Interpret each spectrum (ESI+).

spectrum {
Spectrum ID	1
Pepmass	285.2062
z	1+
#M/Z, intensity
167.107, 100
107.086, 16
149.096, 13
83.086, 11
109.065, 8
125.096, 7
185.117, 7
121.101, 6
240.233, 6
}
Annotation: Ion formula C16H29O4+; adduct and structure open. Observed at 533 s.
Fragment ions: 185.117 C10H17O3+ (C6H12O lost); 167.107 C10H15O2+ (C6H14O2 lost); 149.096 C10H13O+ (C6H16O3 lost); 125.096 C8H13O+ (C8H16O3 lost); 121.101 C9H13+ (C7H16O4 lost); 109.065 C7H9O+ (C9H20O3 lost); 107.086 C8H11+ (C8H18O4 lost); 83.086 C6H11+

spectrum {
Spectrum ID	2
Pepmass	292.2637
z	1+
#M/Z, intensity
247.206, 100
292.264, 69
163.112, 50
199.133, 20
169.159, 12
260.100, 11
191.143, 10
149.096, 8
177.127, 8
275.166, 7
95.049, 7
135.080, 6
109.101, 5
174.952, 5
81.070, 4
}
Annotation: Ion formula C19H34NO+; adduct and structure open. Observed at 542 s.
Fragment ions: 292.264 precursor; 247.206 C17H27O+ (C2H7N lost); 191.143 C13H19O+ (C6H15N lost); 177.127 C12H17O+ (C7H17N lost); 169.159 C11H21O+ (C8H13N lost); 163.112 C11H15O+ (C8H19N lost); 149.096 C10H13O+ (C9H21N lost); 135.080 C9H11O+ (C10H23N lost); 109.101 C8H13+ (C11H21NO lost); 95.049 C6H7O+ (C13H27N lost); 81.070 C6H9+

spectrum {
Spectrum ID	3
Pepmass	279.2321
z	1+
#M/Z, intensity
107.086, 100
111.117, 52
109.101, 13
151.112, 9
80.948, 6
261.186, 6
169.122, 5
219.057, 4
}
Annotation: Ion formula C18H31O2+; adduct and structure open. Observed at 545 s.
Fragment ions: 169.122 C10H17O2+ (C8H14 lost); 151.112 C10H15O+ (C8H16O lost); 111.117 C8H15+ (C10H16O2 lost); 109.101 C8H13+ (C10H18O2 lost); 107.086 C8H11+ (C10H20O2 lost)

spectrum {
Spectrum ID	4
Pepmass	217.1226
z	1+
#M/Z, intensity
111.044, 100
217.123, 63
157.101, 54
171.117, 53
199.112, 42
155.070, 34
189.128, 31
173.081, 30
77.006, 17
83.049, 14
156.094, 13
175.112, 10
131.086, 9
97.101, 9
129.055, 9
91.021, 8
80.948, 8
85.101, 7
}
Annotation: Ion formula C14H17O2+; adduct and structure open. Observed at 546 s.
Fragment ions: 217.123 precursor; 199.112 C14H15O+ (H2O lost); 189.128 C13H17O+ (CO lost); 175.112 C12H15O+ (C2H2O lost); 171.117 C13H15+ (CH2O2 lost); 157.101 C12H13+ (C2H4O2 lost); 156.094 C12H12+•; 131.086 C10H11+ (C4H6O2 lost); 111.044 C6H7O2+ (C8H10 lost); 97.101 C7H13+ (C7H4O2 lost); 85.101 C6H13+ (C8H4O2 lost); 83.049 C5H7O+ (C9H10O lost)

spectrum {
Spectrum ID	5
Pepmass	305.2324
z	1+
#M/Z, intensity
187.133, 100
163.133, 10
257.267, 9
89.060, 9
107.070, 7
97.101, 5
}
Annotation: Ion C16H33O5+, likely [M+H]+ of C16H32O5; structure open. Observed at 553 s.
Candidates for C16H32O5 [M+H]+, with the chance of each: CCCCOCCOCCOC(=O)CCCCCCCO (in silico): 13%; not listed: 87%
Fragment ions: 187.133 C10H19O3+ (C6H14O2 lost); 163.133 C8H19O3+ (C8H14O2 lost); 107.070 C4H11O3+ (C12H22O2 lost); 97.101 C7H13+; 89.060 C4H9O2+

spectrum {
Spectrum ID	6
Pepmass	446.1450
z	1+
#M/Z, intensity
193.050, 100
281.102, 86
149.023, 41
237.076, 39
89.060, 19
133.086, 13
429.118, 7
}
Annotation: Ion C22H24NO9+, likely [M+NH4]+ of C22H20O9; structure open. Likely class: Carboxylic acids and derivatives. Observed at 554 s.
Candidates for C22H20O9 [M+NH4]+, with the chance of each: O=C1OCCOCCOC(=O)c2ccccc2C(=O)OCCOC(=O)c2ccccc21: 46%; O=C1OCCOCCOC(=O)c2ccc(cc2)C(=O)OCCOC(=O)c2ccc1cc2: 20%; not listed: 34%
Fragment ions: 429.118 C22H21O9+ (NH3 lost); 281.102 C14H17O6+ (C8H7NO3 lost); 237.076 C12H13O5+; 193.050 C10H9O4+; 149.023 C8H5O3+; 133.086 C6H13O3+; 89.060 C4H9O2+

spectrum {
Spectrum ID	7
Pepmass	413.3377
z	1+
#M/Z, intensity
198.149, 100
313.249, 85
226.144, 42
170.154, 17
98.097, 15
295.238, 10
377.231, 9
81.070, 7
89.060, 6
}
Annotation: Ion formula C23H45N2O4+; adduct and structure open. Observed at 555 s.
Fragment ions: 313.249 C17H33N2O3+ (C6H12O lost); 295.238 C17H31N2O2+ (C6H14O2 lost); 226.144 C12H20NO3+ (C11H25NO lost); 198.149 C11H20NO2+; 170.154 C10H20NO+; 98.097 C6H12N+; 81.070 C6H9+

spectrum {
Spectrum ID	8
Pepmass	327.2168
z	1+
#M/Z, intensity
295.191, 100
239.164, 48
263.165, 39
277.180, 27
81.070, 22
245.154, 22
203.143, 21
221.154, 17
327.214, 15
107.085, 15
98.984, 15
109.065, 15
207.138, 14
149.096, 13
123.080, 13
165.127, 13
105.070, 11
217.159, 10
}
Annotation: Ion C18H31O5+, likely [M+H]+ of C18H30O5; structure open. Observed at 556 s.
Fragment ions: 327.214 precursor; 295.191 C17H27O4+ (CH4O lost); 277.180 C17H25O3+ (CH6O2 lost); 263.165 C16H23O3+ (C2H8O2 lost); 245.154 C16H21O2+ (C2H10O3 lost); 239.164 C14H23O3+ (C4H8O2 lost); 221.154 C14H21O2+ (C4H10O3 lost); 217.159 C15H21O+ (C3H10O4 lost); 207.138 C13H19O2+ (C5H12O3 lost); 165.127 C11H17O+ (C7H14O4 lost); 149.096 C10H13O+ (C8H18O4 lost); 123.080 C8H11O+; 109.065 C7H9O+; 107.085 C8H11+; 105.070 C8H9+; 81.070 C6H9+

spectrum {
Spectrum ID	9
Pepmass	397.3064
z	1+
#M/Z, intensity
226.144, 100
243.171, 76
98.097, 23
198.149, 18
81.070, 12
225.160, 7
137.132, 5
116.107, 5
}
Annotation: Ion C22H41N2O4+, likely [M+H]+ of C22H40N2O4; structure open. Observed at 558 s.
Fragment ions: 243.171 C12H23N2O3+ (C10H18O lost); 226.144 C12H20NO3+ (C10H21NO lost); 225.160 C12H21N2O2+ (C10H20O2 lost); 198.149 C11H20NO2+ (C11H21NO2 lost); 137.132 C10H17+; 116.107 C6H14NO+; 98.097 C6H12N+; 81.070 C6H9+

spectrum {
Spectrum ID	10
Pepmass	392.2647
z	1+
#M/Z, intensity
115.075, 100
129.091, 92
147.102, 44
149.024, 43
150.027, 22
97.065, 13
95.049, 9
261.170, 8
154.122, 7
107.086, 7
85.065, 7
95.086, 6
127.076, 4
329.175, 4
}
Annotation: Ion C19H38NO7+, likely [M+NH4]+ of C19H34O7; structure open. Observed at 561 s.
Fragment ions: 261.170 C13H25O5+ (C6H13NO2 lost); 154.122 C9H16NO+; 149.024 C8H5O3+; 147.102 C7H15O3+; 129.091 C7H13O2+; 127.076 C7H11O2+; 115.075 C6H11O2+; 107.086 C8H11+; 97.065 C6H9O+; 95.086 C7H11+; 95.049 C6H7O+; 85.065 C5H9O+

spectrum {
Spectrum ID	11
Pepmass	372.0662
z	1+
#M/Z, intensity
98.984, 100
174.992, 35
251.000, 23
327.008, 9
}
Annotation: No annotation. Observed at 567 s.

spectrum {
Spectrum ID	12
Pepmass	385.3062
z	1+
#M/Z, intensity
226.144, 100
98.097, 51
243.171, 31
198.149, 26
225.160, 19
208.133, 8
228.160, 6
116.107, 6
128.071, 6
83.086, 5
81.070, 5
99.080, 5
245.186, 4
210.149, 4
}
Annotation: Best ion formula, uncertain: C21H41N2O4+. Observed at 567 s.
Fragment ions: 245.186 C12H25N2O3+ (C9H16O lost); 243.171 C12H23N2O3+ (C9H18O lost); 228.160 C12H22NO3+ (C9H19NO lost); 226.144 C12H20NO3+ (C9H21NO lost); 225.160 C12H21N2O2+ (C9H20O2 lost); 210.149 C12H20NO2+ (C9H21NO2 lost); 208.133 C12H18NO2+ (C9H23NO2 lost); 198.149 C11H20NO2+ (C10H21NO2 lost); 128.071 C6H10NO2+; 116.107 C6H14NO+; 99.080 C6H11O+; 98.097 C6H12N+; 83.086 C6H11+; 81.070 C6H9+

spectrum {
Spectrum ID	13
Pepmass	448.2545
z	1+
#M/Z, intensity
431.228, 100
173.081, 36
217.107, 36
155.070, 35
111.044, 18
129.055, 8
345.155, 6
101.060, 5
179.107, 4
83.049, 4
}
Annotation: Ion C21H38NO9+, likely [M+NH4]+ of C21H34O9; structure open. Observed at 572 s.
Fragment ions: 431.228 C21H35O9+ (NH3 lost); 345.155 C16H25O8+ (C5H13NO lost); 217.107 C10H17O5+; 179.107 C11H15O2+; 173.081 C8H13O4+; 155.070 C8H11O3+; 129.055 C6H9O3+; 111.044 C6H7O2+; 101.060 C5H9O2+; 83.049 C5H7O+

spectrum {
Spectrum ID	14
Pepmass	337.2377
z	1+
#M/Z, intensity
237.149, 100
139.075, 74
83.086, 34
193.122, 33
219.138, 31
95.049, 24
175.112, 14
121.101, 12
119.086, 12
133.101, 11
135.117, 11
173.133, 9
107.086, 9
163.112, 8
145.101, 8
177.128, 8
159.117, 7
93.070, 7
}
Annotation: Ion formula C20H33O4+; adduct and structure open. Observed at 574 s.
Fragment ions: 237.149 C14H21O3+ (C6H12O lost); 219.138 C14H19O2+ (C6H14O2 lost); 193.122 C12H17O2+ (C8H16O2 lost); 177.128 C12H17O+ (C8H16O3 lost); 175.112 C12H15O+ (C8H18O3 lost); 173.133 C13H17+ (C7H16O4 lost); 163.112 C11H15O+ (C9H18O3 lost); 159.117 C12H15+ (C8H18O4 lost); 145.101 C11H13+ (C9H20O4 lost); 139.075 C8H11O2+ (C12H22O2 lost); 135.117 C10H15+; 133.101 C10H13+; 121.101 C9H13+; 119.086 C9H11+; 107.086 C8H11+; 95.049 C6H7O+; 93.070 C7H9+; 83.086 C6H11+

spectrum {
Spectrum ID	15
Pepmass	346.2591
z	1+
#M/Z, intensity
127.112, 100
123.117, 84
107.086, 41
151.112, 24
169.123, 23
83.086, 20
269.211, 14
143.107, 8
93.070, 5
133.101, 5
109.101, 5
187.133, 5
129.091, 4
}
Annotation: Ion formula C18H36NO5+; adduct and structure open. Observed at 587 s.
Fragment ions: 269.211 C16H29O3+ (C2H7NO2 lost); 187.133 C10H19O3+ (C8H17NO2 lost); 169.123 C10H17O2+ (C8H19NO3 lost); 151.112 C10H15O+ (C8H21NO4 lost); 143.107 C8H15O2+; 133.101 C10H13+; 129.091 C7H13O2+; 127.112 C8H15O+; 123.117 C9H15+; 109.101 C8H13+; 107.086 C8H11+; 93.070 C7H9+; 83.086 C6H11+

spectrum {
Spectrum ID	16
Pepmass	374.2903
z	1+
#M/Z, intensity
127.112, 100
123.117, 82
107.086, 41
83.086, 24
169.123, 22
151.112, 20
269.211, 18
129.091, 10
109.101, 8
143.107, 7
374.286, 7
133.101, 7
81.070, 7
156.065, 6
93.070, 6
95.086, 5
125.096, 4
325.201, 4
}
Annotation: Ion formula C20H40NO5+; adduct and structure open. Observed at 587 s.
Fragment ions: 374.286 precursor; 269.211 C16H29O3+ (C4H11NO2 lost); 169.123 C10H17O2+; 156.065 C7H10NO3+; 151.112 C10H15O+; 143.107 C8H15O2+; 133.101 C10H13+; 129.091 C7H13O2+; 127.112 C8H15O+; 125.096 C8H13O+; 123.117 C9H15+; 109.101 C8H13+; 107.086 C8H11+; 95.086 C7H11+; 93.070 C7H9+; 83.086 C6H11+; 81.070 C6H9+

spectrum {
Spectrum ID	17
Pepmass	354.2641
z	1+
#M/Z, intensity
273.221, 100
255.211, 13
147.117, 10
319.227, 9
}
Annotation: Ion formula C20H36NO4+; adduct and structure open. Likely class: Prenol lipids. Observed at 591 s.
Fragment ions: 319.227 C20H31O3+ (H2O + NH3 lost); 273.221 C19H29O+ (CH7NO3 lost); 255.211 C19H27+ (CH9NO4 lost); 147.117 C11H15+

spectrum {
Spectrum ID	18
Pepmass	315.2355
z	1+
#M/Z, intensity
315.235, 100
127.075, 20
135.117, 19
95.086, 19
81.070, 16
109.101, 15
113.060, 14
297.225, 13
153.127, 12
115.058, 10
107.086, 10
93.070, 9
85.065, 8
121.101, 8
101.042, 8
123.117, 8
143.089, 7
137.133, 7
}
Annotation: Level 4: C18H35O2S+. Observed at 592 s.
Fragment ions: 315.235 precursor; 297.225 C18H33OS+ (H2O lost); 153.127 C10H17O+ (C8H18OS lost); 143.089 C8H15S+ (C10H20O2 lost); 137.133 C10H17+ (C8H18O2S lost); 135.117 C10H15+ (C8H20O2S lost); 127.075 C7H11O2+ (C11H24S lost); 123.117 C9H15+ (C9H20O2S lost); 121.101 C9H13+ (C9H22O2S lost); 115.058 C6H11S+; 113.060 C6H9O2+; 109.101 C8H13+; 107.086 C8H11+; 101.042 C5H9S+; 95.086 C7H11+; 93.070 C7H9+; 85.065 C5H9O+; 81.070 C6H9+

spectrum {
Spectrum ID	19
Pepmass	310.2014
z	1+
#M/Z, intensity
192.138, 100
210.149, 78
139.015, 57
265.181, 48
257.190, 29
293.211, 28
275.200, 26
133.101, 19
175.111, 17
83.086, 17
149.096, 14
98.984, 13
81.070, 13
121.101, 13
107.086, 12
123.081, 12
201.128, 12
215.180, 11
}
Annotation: Ion formula C17H28NO4+; adduct and structure open. Observed at 592 s.
Fragment ions: 215.180 C16H23+ (CH5NO4 lost); 210.149 C12H20NO2+ (C5H8O2 lost); 201.128 C14H17O+ (C3H11NO3 lost); 192.138 C12H18NO+ (C5H10O3 lost); 175.111 C12H15O+ (C5H13NO3 lost); 149.096 C10H13O+ (C7H15NO3 lost); 133.101 C10H13+ (C7H15NO4 lost); 123.081 C8H11O+ (C9H17NO3 lost); 121.101 C9H13+ (C8H15NO4 lost); 107.086 C8H11+; 83.086 C6H11+; 81.070 C6H9+

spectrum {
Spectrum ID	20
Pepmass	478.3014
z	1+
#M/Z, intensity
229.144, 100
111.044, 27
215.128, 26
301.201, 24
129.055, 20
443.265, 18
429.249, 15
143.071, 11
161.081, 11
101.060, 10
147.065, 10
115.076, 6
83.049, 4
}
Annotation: Ion C23H44NO9+, likely [M+NH4]+ of C23H40O9; structure open. Observed at 594 s.
Fragment ions: 443.265 C23H39O8+ (H2O + NH3 lost); 429.249 C22H37O8+ (CH7NO lost); 301.201 C16H29O5+ (C7H15NO4 lost); 229.144 C12H21O4+; 215.128 C11H19O4+; 161.081 C7H13O4+; 147.065 C6H11O4+; 143.071 C7H11O3+; 129.055 C6H9O3+; 115.076 C6H11O2+; 111.044 C6H7O2+; 101.060 C5H9O2+; 83.049 C5H7O+

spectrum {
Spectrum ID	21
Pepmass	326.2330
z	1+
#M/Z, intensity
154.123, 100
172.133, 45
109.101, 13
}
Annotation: Ion formula C18H32NO4+; adduct and structure open. Observed at 596 s.
Fragment ions: 172.133 C9H18NO2+ (C9H14O2 lost); 154.123 C9H16NO+ (C9H16O3 lost); 109.101 C8H13+

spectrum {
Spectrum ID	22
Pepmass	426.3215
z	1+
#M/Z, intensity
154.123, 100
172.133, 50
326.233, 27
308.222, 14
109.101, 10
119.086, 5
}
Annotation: Ion formula C24H44NO5+; adduct and structure open. Observed at 597 s.
Fragment ions: 326.233 C18H32NO4+ (C6H12O lost); 308.222 C18H30NO3+ (C6H14O2 lost); 172.133 C9H18NO2+; 154.123 C9H16NO+; 119.086 C9H11+; 109.101 C8H13+

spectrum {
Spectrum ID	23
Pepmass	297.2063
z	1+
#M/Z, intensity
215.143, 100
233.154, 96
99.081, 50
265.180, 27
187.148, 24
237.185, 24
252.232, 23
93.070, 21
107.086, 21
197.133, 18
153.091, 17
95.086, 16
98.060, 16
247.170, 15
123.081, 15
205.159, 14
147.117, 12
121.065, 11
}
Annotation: Ion formula C17H29O4+; adduct and structure open. Observed at 600 s.
Fragment ions: 265.180 C16H25O3+ (CH4O lost); 247.170 C16H23O2+ (CH6O2 lost); 237.185 C15H25O2+ (C2H4O2 lost); 233.154 C15H21O2+ (C2H8O2 lost); 215.143 C15H19O+ (C2H10O3 lost); 205.159 C14H21O+ (C3H8O3 lost); 197.133 C15H17+ (C2H12O4 lost); 187.148 C14H19+ (C3H10O4 lost); 153.091 C9H13O2+ (C8H16O2 lost); 147.117 C11H15+ (C6H14O4 lost); 123.081 C8H11O+ (C9H18O3 lost); 121.065 C8H9O+ (C9H20O3 lost); 107.086 C8H11+ (C9H18O4 lost); 99.081 C6H11O+ (C11H18O3 lost); 95.086 C7H11+; 93.070 C7H9+

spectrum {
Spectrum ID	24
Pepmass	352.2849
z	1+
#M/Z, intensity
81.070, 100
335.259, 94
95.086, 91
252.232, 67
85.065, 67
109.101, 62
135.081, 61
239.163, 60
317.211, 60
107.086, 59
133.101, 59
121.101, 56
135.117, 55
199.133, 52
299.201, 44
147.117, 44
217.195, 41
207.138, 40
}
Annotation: Ion formula C21H38NO3+; adduct and structure open. Observed at 603 s.
Fragment ions: 335.259 C21H35O3+ (NH3 lost); 252.232 C16H30NO+ (C5H8O2 lost); 217.195 C16H25+ (C5H13NO3 lost); 207.138 C13H19O2+ (C8H19NO lost); 199.133 C11H19O3+ (C10H19N lost); 147.117 C11H15+; 135.117 C10H15+; 135.081 C9H11O+; 133.101 C10H13+; 121.101 C9H13+; 109.101 C8H13+; 107.086 C8H11+; 95.086 C7H11+; 85.065 C5H9O+; 81.070 C6H9+

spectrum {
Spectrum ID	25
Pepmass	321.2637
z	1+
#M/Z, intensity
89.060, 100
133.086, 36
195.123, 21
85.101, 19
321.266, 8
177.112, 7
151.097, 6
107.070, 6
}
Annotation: Ion formula C17H37O5+; adduct and structure open. Observed at 606 s.
Fragment ions: 321.266 precursor; 195.123 C8H19O5+ (C9H18 lost); 151.097 C6H15O4+ (C11H22O lost); 107.070 C4H11O3+; 85.101 C6H13+

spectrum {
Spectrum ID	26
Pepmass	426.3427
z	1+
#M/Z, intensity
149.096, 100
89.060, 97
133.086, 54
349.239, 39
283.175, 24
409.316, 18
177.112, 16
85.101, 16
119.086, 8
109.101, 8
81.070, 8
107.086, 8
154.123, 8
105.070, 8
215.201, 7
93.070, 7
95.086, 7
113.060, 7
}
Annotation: Ion C21H48NO7+, likely [M+NH4]+ of C21H44O7; structure open. Observed at 607 s.
Candidates for C21H44O7 [M+NH4]+, with the chance of each: CCCCCCCCCOCCOCCOCCOCCOCCOCCO: 18%; not listed: 82%
Fragment ions: 409.316 C21H45O7+ (NH3 lost); 283.175 C12H27O7+ (C9H21N lost); 215.201 C13H27O2+; 177.112 C8H17O4+; 154.123 C9H16NO+; 149.096 C10H13O+; 133.086 C6H13O3+; 119.086 C9H11+; 113.060 C6H9O2+; 109.101 C8H13+; 107.086 C8H11+; 105.070 C8H9+; 95.086 C7H11+; 93.070 C7H9+; 89.060 C4H9O2+; 85.101 C6H13+; 81.070 C6H9+

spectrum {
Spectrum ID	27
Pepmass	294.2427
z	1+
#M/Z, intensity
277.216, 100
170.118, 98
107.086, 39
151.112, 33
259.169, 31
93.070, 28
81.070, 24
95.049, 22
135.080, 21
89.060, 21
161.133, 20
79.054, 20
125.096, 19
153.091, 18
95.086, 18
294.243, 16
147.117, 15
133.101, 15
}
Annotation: Ion formula C18H32NO2+; adduct and structure open. Observed at 611 s.
Fragment ions: 294.243 precursor; 277.216 C18H29O2+ (NH3 lost); 170.118 C9H16NO2+ (C9H16 lost); 161.133 C12H17+ (C6H15NO2 lost); 153.091 C9H13O2+ (C9H19N lost); 151.112 C10H15O+ (C8H17NO lost); 147.117 C11H15+ (C7H17NO2 lost); 135.080 C9H11O+ (C9H21NO lost); 133.101 C10H13+ (C8H19NO2 lost); 125.096 C8H13O+ (C10H19NO lost); 107.086 C8H11+ (C10H21NO2 lost); 95.086 C7H11+ (C11H21NO2 lost); 95.049 C6H7O+ (C12H25NO lost); 93.070 C7H9+; 81.070 C6H9+; 79.054 C6H7+

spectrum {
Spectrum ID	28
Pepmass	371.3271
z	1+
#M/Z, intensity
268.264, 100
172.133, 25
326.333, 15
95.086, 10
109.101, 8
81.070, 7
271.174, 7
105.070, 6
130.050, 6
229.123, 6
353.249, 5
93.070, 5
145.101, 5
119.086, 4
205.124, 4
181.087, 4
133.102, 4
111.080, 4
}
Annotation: Ion formula C21H43N2O3+; adduct and structure open. Observed at 622 s.
Fragment ions: 268.264 C17H34NO+ (C4H9NO2 lost); 181.087 C10H13O3+ (C11H30N2 lost); 172.133 C9H18NO2+ (C12H25NO lost); 145.101 C11H13+; 133.102 C10H13+; 130.050 C5H8NO3+; 119.086 C9H11+; 111.080 C7H11O+; 109.101 C8H13+; 105.070 C8H9+; 95.086 C7H11+; 93.070 C7H9+; 81.070 C6H9+

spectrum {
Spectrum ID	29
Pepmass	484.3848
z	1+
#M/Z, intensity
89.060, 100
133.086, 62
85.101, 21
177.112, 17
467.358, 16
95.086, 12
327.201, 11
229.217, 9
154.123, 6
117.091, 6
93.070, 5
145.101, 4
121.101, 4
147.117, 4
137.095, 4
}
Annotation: Ion C24H54NO8+, likely [M+NH4]+ of C24H50O8; structure open. Likely class: Organooxygen compounds. Observed at 625 s.
Candidates for C24H50O8 [M+NH4]+, with the chance of each: CCCCCCCCCCOCCOCCOCCOCCOCCOCCOCCO: 50%; not listed: 50%
Fragment ions: 467.358 C24H51O8+ (NH3 lost); 327.201 C14H31O8+ (C10H23N lost); 229.217 C14H29O2+; 177.112 C8H17O4+; 154.123 C9H16NO+; 147.117 C11H15+; 145.101 C11H13+; 137.095 C9H13O+; 133.086 C6H13O3+; 121.101 C9H13+; 117.091 C6H13O2+; 95.086 C7H11+; 93.070 C7H9+; 89.060 C4H9O2+; 85.101 C6H13+

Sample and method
Source given for the study: environmental samples
MS platform: Q Exactive
Material: reef water dissolved organic matter
Setting: coral reef
Dataset: Moorea2021 Diel PearlJam Recharge
Repository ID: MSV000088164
